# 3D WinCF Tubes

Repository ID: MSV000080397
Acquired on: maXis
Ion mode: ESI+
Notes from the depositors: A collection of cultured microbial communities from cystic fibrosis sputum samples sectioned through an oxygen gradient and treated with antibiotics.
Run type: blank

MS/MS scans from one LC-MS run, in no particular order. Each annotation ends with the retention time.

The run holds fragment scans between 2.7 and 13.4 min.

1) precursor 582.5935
116.9124:11 155.1413:10 157.1185:14 165.1190:10 242.2932:14 243.2875:11
281.2951:46 [C18H37N2+] 282.1240:13 282.2802:100 [C18H36NO+] 283.2826:16 297.2908:10 [C18H37N2O+] 299.3066:51 [C18H39N2O+]
300.3095:37 413.2541:10 492.5536:10 537.5386:53 538.5410:14 582.5922:10 [precursor]
What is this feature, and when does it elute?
Composition C36H76N3O2+; not identified further. This ion alone may not settle the call. Observed at 10.5 min.

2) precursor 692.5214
81.0672:9 85.0967:9 95.0854:19 [C7H11+] 133.0996:8 [C10H13+] 184.0699:16 233.1660:8
239.2409:14 240.2366:8 242.2868:10 277.1310:10 282.2737:11 282.9624:8
313.3117:10 [C20H41O2+] 325.2780:10 551.5024:100 [C35H67O4+] 552.5026:22 553.5088:16 677.6184:8
Which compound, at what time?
Composition C37H75NO8P+; not identified further. Likely class: Glycerophospholipids. Observed at 9.0 min.

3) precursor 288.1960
83.9929:10 94.0609:7 95.0829:7 104.8720:8 130.0671:14 145.1656:7
146.0593:19 [C9H8NO+] 147.0687:36 175.0632:100 176.0648:24 186.0533:25 187.0597:16
188.0721:17 189.0773:15 197.1301:7 [C15H17+ loss of C3H9NO2] 214.0834:7 286.1826:15 288.1954:80 [precursor]
What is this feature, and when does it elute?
Composition C18H26NO2+; not identified further. Likely class: Quinolines and derivatives. Observed at 12.6 min.

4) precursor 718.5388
93.0705:6 [C7H9+] 95.0863:7 [C7H11+] 107.0859:7 [C8H11+] 113.0965:12 [C7H13O+] 135.0052:6 221.1408:6
239.2334:10 261.8118:6 265.2468:14 282.2768:9 [C18H36NO+] 283.2799:7 308.3004:9
313.2719:9 [C19H37O3+] 314.2762:6 577.5184:100 [C37H69O4+] 578.5212:40 579.5278:10 580.5308:8 [C36H70NO4+]
Which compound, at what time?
phosphatidylethanolamine; PE 34:1; C39H76NO8P; [M+H]+. Sum composition; the individual chains are not resolved. Observed at 12.6 min.

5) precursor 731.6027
87.0442:10 [C4H7O2+] 90.9767:9 140.1531:8 147.0031:9 163.0739:8 [C10H11O2+] 184.0732:100
231.0820:8 237.2202:10 [C16H29O+] 265.2560:12 282.2570:8 432.9190:8 517.3871:9
589.5175:62 590.5220:8 591.5104:12 [C34H72O5P+] 591.5600:10 592.5757:9 619.7858:9
Which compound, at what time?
sphingomyelin; SM 36:1;O2; C41H83N2O6P; [M+H]+. Observed at 7.5 min.

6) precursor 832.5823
86.0953:9 [C5H12N+] 107.9641:7 124.9981:7 [C2H6O4P+] 146.9801:11 184.0720:100 185.0748:11
256.9617:7 546.4564:7 649.5132:17 649.5820:7 650.5087:8 650.5443:7
762.4934:15 763.5013:17 773.5082:20 [C45H74O8P+ loss of C3H9N] 774.5071:14 [C44H73NO8P+ loss of C4H10] 830.6920:13 832.5834:29 [precursor]
Which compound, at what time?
Lipid PC 40:7 (C48H82NO8P, [M+H]+); chains and positions are not fixed. Observed at 9.4 min.

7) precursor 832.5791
183.9199:12 184.0738:100 185.0752:23 249.2421:12 264.2736:12 311.2634:12
339.2856:16 355.1006:11 358.0623:14 387.2477:13 577.5291:16 649.5081:28
651.5233:12 652.5030:11 762.5004:14 [C41H74NNaO8P+ loss of C5H10] 763.5093:14 774.5151:14 832.5848:11 [precursor]
Which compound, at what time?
Composition C46H84NNaO8P+; not identified further. Likely class: Glycerophospholipids. This ion alone may not settle the call. Observed at 8.6 min.

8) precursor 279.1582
77.0376:7 [C6H5+] 91.0555:8 91.0886:7 93.0322:6 [C6H5O+] 100.9396:9 115.0562:6
121.0280:22 [C7H5O2+] 125.0870:9 148.1188:7 149.0224:100 [C8H5O3+] 150.0272:11 167.0273:7
176.0662:10 178.0723:13 179.0823:8 182.0242:7 191.0822:11 219.0602:6
Identity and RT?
Ion C16H23O4+, likely [M+H]+ of C16H22O4; structure open. Likely class: Benzene and substituted derivatives. Observed at 7.4 min.
Structure candidates for C16H22O4 [M+H]+, most likely first: Dibutyl phthalate, CCCCOC(=O)c1ccccc1C(=O)OCCCC (0.24); Octyl hydrogen phthalate, CCCCCCCCOC(=O)c1ccccc1C(=O)O (0.09); Diisobutyl phthalate, CC(C)COC(=O)c1ccccc1C(=O)OCC(C)C (0.05); Butyl isobutyl phthalate, CCCCOC(=O)c1ccccc1C(=O)OCC(C)C (0.03); none of these (0.59)
